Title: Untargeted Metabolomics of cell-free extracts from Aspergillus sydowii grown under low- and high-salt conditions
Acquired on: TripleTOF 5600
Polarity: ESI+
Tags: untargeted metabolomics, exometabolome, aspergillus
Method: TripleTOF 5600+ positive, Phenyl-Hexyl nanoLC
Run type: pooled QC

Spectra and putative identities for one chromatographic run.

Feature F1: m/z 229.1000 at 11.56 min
229.101 (100, C10H17N2O2S+ (precursor)), 181.098 (91, C9H13N2O2+ (loss of CH4S)), 125.071 (4, C6H9N2O+), 153.102 (3), 183.023 (3)
What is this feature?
Ion C10H17N2O2S+, likely [M+H]+ of C10H16N2O2S; structure open. Likely class: Carboxylic acids and derivatives.
Possible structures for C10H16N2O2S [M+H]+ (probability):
cyclo(methionylpropyl), CSCCC1NC(=O)C2CCCN2C1=O: 0.47
other: 0.53

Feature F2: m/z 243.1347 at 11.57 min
243.131 (100), 197.130 (98, C10H17N2O2+ (loss of CH2O2)), 225.122 (20), 132.104 (18), 84.047 (9), 197.028 (8), 183.035 (6), 129.063 (6), 86.098 (6, C5H12N+), 141.063 (5), 225.056 (4), 71.088 (3), 143.093 (3), 201.044 (2), 197.154 (2), 86.105 (2)
Best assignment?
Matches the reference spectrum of PyroglutamylIsoleucine. Formula C11H18N2O4, ion [M+H]+, structure CCC(C)C(NC(=O)C1CCC(=O)N1)C(=O)O. Stereochemistry is not determined.

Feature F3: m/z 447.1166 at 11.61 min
343.017 (100), 341.020 (33), 247.138 (28), 431.090 (25, C17H13F2N8O2S+ (loss of CH4)), 147.066 (13), 246.134 (13), 202.104 (12), 326.981 (7), 203.113 (6), 361.030 (6, C14H7F2N6O2S+ (loss of C4H10N2)), 342.040 (4, C14H6F2N7S+), 243.137 (4), 429.102 (4), 342.000 (4), 148.065 (4), 73.049 (3), 342.019 (3), 149.058 (3), 207.036 (3), 203.129 (3), 190.080 (3), 354.144 (2), 342.007 (2), 209.026 (2), 311.180 (2), 272.156 (2), 162.078 (2)
Best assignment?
Formula only (level 4): C18H16F2N8O2S, [M+H]+.

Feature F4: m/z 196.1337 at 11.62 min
196.134 (100, C11H18NO2+ (precursor)), 178.123 (32, C11H16NO+ (loss of H2O)), 122.059 (13, C7H8NO+ (loss of C4H10O)), 154.974 (1), 152.064 (1)
Annotation?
Ion formula C11H18NO2+; adduct and structure open.

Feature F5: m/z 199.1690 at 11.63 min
111.117 (100, C8H15+ (loss of C4H8O2)), 199.168 (87, C12H23O2+ (precursor)), 155.071 (52), 140.050 (50), 69.071 (26, C5H9+), 157.968 (16), 153.052 (8), 181.092 (8), 163.153 (7), 153.139 (7), 141.097 (7), 123.035 (6), 153.099 (5), 181.048 (4), 71.049 (4), 157.988 (4), 153.087 (3)
What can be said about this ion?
Ion formula C12H23O2+; adduct and structure open.

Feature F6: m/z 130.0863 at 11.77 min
89.061 (100, C4H9O2+ (loss of C2H3N)), 61.031 (33), 112.120 (4)
Which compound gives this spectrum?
Ion formula C6H12NO2+; adduct and structure open.

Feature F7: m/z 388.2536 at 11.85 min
371.230 (100, C16H35O9+ (loss of NH3)), 133.087 (29, C6H13O3+ from *CCOCCOCCO), 177.113 (19, C8H17O4+ from *CCOCCOCCOCCO), 89.061 (13, C4H9O2+ from *CCOCCO), 388.250 (10), 327.203 (6, C14H31O8+ from *OCCOCCOCCOCCOCCOCCOCCO), 221.137 (5), 283.176 (4, C12H27O7+ from *OCCOCCOCCOCCOCCOCCO), 265.166 (2)
Best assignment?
Best structure, with high confidence: Octaethylene glycol, OCCOCCOCCOCCOCCOCCOCCOCCO (C16H34O9, [M+NH4]+).
Possible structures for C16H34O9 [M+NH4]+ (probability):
Octaethylene glycol, OCCOCCOCCOCCOCCOCCOCCOCCO: 0.91
other: 0.09

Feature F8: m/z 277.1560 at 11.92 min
277.156 (100, C15H21N2O3+ (precursor)), 136.076 (26, C8H10NO+), 249.161 (19, C14H21N2O2+ (loss of CO)), 171.113 (9, C8H15N2O2+), 219.119 (6), 204.137 (4), 86.098 (3, C5H12N+), 232.139 (3), 107.048 (2, C7H7O+), 221.094 (2), 232.124 (1), 259.102 (1), 135.079 (1), 202.101 (1), 188.989 (1), 148.078 (1)
Identity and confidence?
[M+H]+ of C15H20N2O3. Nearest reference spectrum Cyclo(Tyr-Leu), CC(C)CC1NC(=O)C(Cc2ccc(O)cc2)NC1=O; the fit is partial, so an isomer is as likely.

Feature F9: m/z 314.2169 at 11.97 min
297.191 (100, C13H29O7+ (loss of NH3)), 133.087 (11, C6H13O3+), 147.101 (10, C7H15O3+), 103.076 (9, C5H11O2+), 314.218 (7, C13H32NO7+ (precursor)), 177.111 (7), 89.061 (4, C4H9O2+), 191.128 (4), 59.052 (3), 202.112 (3), 302.186 (2), 268.122 (2)
Annotation?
Ion C13H32NO7+, likely [M+NH4]+ of C13H28O7; structure open.
Possible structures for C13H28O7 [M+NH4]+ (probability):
hexaethylene glycol monomethyl ether, COCCOCCOCCOCCOCCOCCO: 0.45
other: 0.55

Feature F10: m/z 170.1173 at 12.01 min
170.119 (100, C9H16NO2+ (precursor)), 152.108 (47, C9H14NO+ (loss of H2O)), 153.092 (22, C9H13O2+ (loss of NH3)), 135.082 (19, C9H11O+ (loss of H2O + NH3)), 142.124 (17, C8H16NO+ (loss of CO)), 125.096 (15, C8H13O+ (loss of CH3NO)), 124.111 (13), 137.965 (10), 97.101 (8, C7H13+ (loss of C2H3NO2)), 129.040 (7), 107.093 (7), 79.055 (7, C6H7+ (loss of C3H9NO2)), 109.103 (3, C8H13+ (loss of CH3NO2)), 100.077 (3, C5H10NO+ (loss of C4H6O)), 83.085 (2, C6H11+ (loss of C3H5NO2)), 67.059 (2)
Best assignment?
Ion formula C9H16NO2+; adduct and structure open.

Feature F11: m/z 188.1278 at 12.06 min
170.118 (100, C9H16NO2+ (loss of H2O)), 152.109 (18, C9H14NO+ (loss of 2 H2O)), 153.092 (11, C9H13O2+ (loss of H2O + NH3)), 188.130 (8, C9H18NO3+ (precursor)), 142.124 (6, C8H16NO+ (loss of CH2O2)), 135.081 (6, C9H11O+ (loss of 2 H2O + NH3)), 125.095 (4), 171.101 (3), 124.112 (2), 141.957 (2)
Annotation?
Ion C9H18NO3+, likely [M+H]+ of C9H17NO3; structure open.
Possible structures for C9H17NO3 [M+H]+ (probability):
8-amino-7-oxononanoic acid, CC(N)C(=O)CCCCCC(=O)O: 0.28
other: 0.72

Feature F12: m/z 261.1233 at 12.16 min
261.124 (100, C14H17N2O3+ (precursor)), 120.082 (14, C8H10N+), 233.130 (10, C13H17N2O2+ (loss of CO)), 86.062 (5, C4H8NO+), 170.070 (3), 216.103 (1, C13H14NO2+ (loss of CH3NO)), 170.094 (1), 131.049 (1, C9H7O+), 215.119 (1, C13H15N2O+ (loss of CH2O2))
What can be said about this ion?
Ion formula C14H17N2O3+; adduct and structure open. Likely class: Carboxylic acids and derivatives.
